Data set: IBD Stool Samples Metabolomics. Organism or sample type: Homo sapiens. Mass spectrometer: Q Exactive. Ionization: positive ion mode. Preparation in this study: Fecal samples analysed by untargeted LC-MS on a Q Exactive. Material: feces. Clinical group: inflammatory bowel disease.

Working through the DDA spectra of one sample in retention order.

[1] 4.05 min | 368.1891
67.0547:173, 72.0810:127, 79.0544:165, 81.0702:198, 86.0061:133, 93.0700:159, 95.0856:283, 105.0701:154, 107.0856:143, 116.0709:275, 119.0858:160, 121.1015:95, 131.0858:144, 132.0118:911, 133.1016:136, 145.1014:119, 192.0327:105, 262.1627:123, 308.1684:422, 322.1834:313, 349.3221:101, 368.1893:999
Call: Likely formula C19H29NO4S ([M+H]+, ion C19H30NO4S+). (p = 0.90).
Peaks:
  368.1893 C19H30NO4S+ precursor
  322.1834 C18H28NO2S+ (loss of CH2O2)
  308.1684 C17H26NO2S+ (loss of C2H4O2)
  262.1627 C16H24NS+ (loss of C3H6O4)
  192.0327 C6H10NO4S+ (loss of C13H20)
  145.1014 C11H13+
  133.1016 C10H13+
  132.0118 C4H6NO2S+
  131.0858 C10H11+
  121.1015 C9H13+
  119.0858 C9H11+
  116.0709 C5H10NO2+
  107.0856 C8H11+
  105.0701 C8H9+
  95.0856 C7H11+
  93.0700 C7H9+
  86.0061 C3H4NS+
  81.0702 C6H9+
  79.0544 C6H7+
  72.0810 C4H10N+
  67.0547 C5H7+

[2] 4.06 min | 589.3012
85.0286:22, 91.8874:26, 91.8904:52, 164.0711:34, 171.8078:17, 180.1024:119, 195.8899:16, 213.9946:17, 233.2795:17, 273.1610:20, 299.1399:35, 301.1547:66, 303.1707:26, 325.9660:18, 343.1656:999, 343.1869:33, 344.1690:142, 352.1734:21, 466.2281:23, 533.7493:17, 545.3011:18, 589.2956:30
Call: Likely formula C33H40N4O6 ([M+H]+, ion C33H41N4O6+). Likely class: Tetrapyrroles and derivatives. (p = 0.96).
Peaks:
  343.1656 C19H23N2O4+
  301.1547 C17H21N2O3+
  180.1024 C10H14NO2+
Candidates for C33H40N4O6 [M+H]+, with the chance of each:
  C=CC1=C(C)C(CC2=NC(=Cc3[nH]c(CC4NC(=O)C(C)=C4CC)c(C)c3CCC(=O)O)C(CCC(=O)O)=C2C)NC1=O 40%
  not listed 60%

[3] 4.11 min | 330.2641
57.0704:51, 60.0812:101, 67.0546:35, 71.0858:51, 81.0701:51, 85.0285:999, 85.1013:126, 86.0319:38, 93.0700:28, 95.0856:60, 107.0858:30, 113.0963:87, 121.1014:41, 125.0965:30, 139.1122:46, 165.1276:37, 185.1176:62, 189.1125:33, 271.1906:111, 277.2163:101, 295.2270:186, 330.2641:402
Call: Lipid: CAR 11:0 (C18H35NO4, [M+H]+).
Peaks:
  330.2641 C18H36NO4+ precursor
  295.2270 C18H31O3+ (loss of H2O + NH3)
  277.2163 C18H29O2+ (loss of 2 H2O + NH3)
  271.1906 C15H27O4+ (loss of C3H9N)
  185.1176 C10H17O3+ (loss of C8H19NO)
  139.1122 C9H15O+ (loss of C9H21NO3)
  121.1014 C9H13+
  113.0963 C7H13O+
  95.0856 C7H11+
  85.1013 C6H13+
  85.0285 C4H5O2+
  81.0701 C6H9+
  71.0858 C5H11+
  60.0812 C3H10N+
  57.0704 C4H9+

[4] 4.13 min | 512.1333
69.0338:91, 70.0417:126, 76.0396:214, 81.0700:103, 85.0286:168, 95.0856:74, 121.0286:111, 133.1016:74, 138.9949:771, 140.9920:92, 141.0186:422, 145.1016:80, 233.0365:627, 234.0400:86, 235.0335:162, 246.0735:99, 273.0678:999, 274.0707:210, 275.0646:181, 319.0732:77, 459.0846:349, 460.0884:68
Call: The ion is C23H27ClNO10+. Likely class: Benzene and substituted derivatives. (p = 0.91).
Peaks:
  459.0846 C23H20ClO8+ (loss of 2 H2O + NH3)
  319.0732 C17H16ClO4+ (loss of C6H11NO6)
  275.0646 C10H13NO8+•
  273.0678 C16H14ClO2+
  246.0735 C7H17ClNO6+
  235.0335 C7H9NO8+•
  233.0365 C13H10ClO2+
  145.1016 C11H13+
  141.0186 C6H5O4+
  138.9949 C7H4ClO+
  133.1016 C10H13+
  121.0286 C7H5O2+
  95.0856 C7H11+
  85.0286 C4H5O2+
  81.0700 C6H9+
  69.0338 C4H5O+

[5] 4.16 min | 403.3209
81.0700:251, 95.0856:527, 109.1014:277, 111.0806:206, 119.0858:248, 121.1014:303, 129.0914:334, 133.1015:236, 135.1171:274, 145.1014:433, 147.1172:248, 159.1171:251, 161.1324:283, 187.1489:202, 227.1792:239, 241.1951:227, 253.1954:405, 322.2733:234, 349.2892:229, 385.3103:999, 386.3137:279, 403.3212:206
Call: The ion is C26H43O3+. Likely class: Steroids and steroid derivatives. (p = 1.00).
Peaks:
  403.3212 C26H43O3+ precursor
  385.3103 C26H41O2+ (loss of H2O)
  349.2892 C26H37+ (loss of 3 H2O)
  241.1951 C18H25+ (loss of C8H18O3)
  227.1792 C17H23+ (loss of C9H20O3)
  187.1489 C14H19+
  161.1324 C12H17+
  159.1171 C12H15+
  147.1172 C11H15+
  145.1014 C11H13+
  135.1171 C10H15+
  133.1015 C10H13+
  129.0914 C7H13O2+
  121.1014 C9H13+
  119.0858 C9H11+
  111.0806 C7H11O+
  109.1014 C8H13+
  95.0856 C7H11+
  81.0700 C6H9+
